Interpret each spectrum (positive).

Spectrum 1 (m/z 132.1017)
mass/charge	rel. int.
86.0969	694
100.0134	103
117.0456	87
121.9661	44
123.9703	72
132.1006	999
Ion C6H14NO2+, likely [M+H]+ of C6H13NO2; structure open. Likely class: Carboxylic acids and derivatives. Retention time: 512 s.
Assigned peaks: 86.0969 C5H12N+ loss of CH2O2 | 132.1006 precursor
Candidates for C6H13NO2 [M+H]+, with the chance of each: Isoleucine, CCC(C)C(N)C(=O)O 30% | Leucine, CC(C)CC(N)C(=O)O 4% | not listed 66%

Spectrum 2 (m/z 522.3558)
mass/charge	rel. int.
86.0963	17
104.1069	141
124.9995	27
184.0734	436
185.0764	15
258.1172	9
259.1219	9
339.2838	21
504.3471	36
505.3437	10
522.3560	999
[M+H]+ of LPC 18:1, C26H52NO7P (rule-based lipid annotation). Double-bond position and branching are not determined. Retention time: 521 s.
Assigned peaks: 86.0963 C5H12N+ | 104.1069 C5H14NO+ | 124.9995 C2H6O4P+ | 184.0734 C5H15NO4P+ | 504.3471 C26H51NO6P+ loss of H2O | 522.3560 precursor

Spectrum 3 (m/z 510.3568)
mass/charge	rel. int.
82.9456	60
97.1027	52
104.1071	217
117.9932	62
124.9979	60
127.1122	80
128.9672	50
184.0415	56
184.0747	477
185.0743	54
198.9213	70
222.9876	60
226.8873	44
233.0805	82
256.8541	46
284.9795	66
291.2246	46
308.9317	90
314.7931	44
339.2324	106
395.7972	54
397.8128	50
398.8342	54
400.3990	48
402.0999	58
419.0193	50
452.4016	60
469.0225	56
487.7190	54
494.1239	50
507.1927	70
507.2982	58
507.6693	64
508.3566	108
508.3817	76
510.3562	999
Level 3: LPC 17:0 | C25H52NO7P | [M+H]+. Retention time: 533 s.
Assigned peaks: 104.1071 C5H14NO+ | 127.1122 C8H15O+ | 184.0747 C12H10NO+ | 510.3562 precursor

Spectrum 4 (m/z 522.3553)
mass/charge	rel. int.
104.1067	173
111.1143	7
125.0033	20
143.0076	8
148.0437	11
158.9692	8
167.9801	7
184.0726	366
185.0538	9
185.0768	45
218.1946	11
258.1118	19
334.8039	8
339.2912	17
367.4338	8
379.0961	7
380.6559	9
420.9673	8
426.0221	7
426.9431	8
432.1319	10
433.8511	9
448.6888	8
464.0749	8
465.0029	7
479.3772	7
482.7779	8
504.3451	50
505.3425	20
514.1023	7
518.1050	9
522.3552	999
Fragments are those of a lysophosphatidylcholine. Mass fits LPC 18:1, C26H52NO7P, as [M+H]+. Retention time: 520 s.
Assigned peaks: 104.1067 C5H14NO+ | 184.0726 C5H15NO4P+ | 504.3451 C26H51NO6P+ loss of H2O | 522.3552 precursor

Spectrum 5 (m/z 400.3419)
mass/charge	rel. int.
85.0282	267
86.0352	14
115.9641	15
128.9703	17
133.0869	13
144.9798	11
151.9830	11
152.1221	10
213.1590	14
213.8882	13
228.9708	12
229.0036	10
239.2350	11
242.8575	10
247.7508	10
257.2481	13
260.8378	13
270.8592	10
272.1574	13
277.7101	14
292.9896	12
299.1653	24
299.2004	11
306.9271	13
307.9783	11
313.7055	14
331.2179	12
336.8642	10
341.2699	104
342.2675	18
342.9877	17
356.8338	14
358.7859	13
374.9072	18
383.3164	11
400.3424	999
Ion formula C23H46NO4+; adduct and structure open. Likely class: Fatty Acyls. Retention time: 528 s.
Assigned peaks: 85.0282 C4H5O2+ | 239.2350 C16H31O+ | 257.2481 C16H33O2+ | 341.2699 C20H37O4+ loss of C3H9N | 383.3164 C23H43O4+ loss of NH3 | 400.3424 precursor

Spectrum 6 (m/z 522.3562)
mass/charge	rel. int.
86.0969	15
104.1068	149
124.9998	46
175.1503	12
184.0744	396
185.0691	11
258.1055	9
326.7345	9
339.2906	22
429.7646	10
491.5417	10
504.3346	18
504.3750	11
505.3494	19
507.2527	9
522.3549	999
Lipid: LPC 18:1 (C26H52NO7P, [M+H]+). Double-bond position and branching are not determined. Retention time: 522 s.
Assigned peaks: 104.1068 C5H14NO+ | 124.9998 C2H6O4P+ | 339.2906 C21H39O3+ | 522.3549 precursor

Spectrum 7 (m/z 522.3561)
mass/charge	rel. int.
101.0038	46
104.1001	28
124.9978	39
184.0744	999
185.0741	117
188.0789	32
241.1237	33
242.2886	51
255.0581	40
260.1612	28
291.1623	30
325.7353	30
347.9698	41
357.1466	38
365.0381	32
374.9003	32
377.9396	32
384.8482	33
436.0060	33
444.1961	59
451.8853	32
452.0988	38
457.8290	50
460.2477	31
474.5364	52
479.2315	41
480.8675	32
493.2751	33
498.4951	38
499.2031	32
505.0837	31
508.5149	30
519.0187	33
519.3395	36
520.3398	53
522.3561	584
Ion formula C26H53NO7P+; adduct and structure open. Likely class: Glycerophospholipids. Retention time: 514 s.

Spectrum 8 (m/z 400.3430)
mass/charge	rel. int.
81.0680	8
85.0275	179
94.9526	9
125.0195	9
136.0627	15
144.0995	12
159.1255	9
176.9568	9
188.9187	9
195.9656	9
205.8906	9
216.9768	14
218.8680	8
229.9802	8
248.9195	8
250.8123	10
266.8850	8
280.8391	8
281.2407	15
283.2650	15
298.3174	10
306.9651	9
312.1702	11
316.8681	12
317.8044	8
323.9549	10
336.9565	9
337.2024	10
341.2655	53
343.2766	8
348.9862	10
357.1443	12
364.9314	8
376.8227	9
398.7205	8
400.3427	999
Ion formula C23H46NO4+; adduct and structure open. Likely class: Fatty Acyls. Retention time: 526 s.
Assigned peaks: 85.0275 C4H5O2+ | 341.2655 C20H37O4+ loss of C3H9N | 400.3427 precursor

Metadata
Instrument: maXis
This injection: run type: pooled QC
Title: CalTech murine model autism study
Tags: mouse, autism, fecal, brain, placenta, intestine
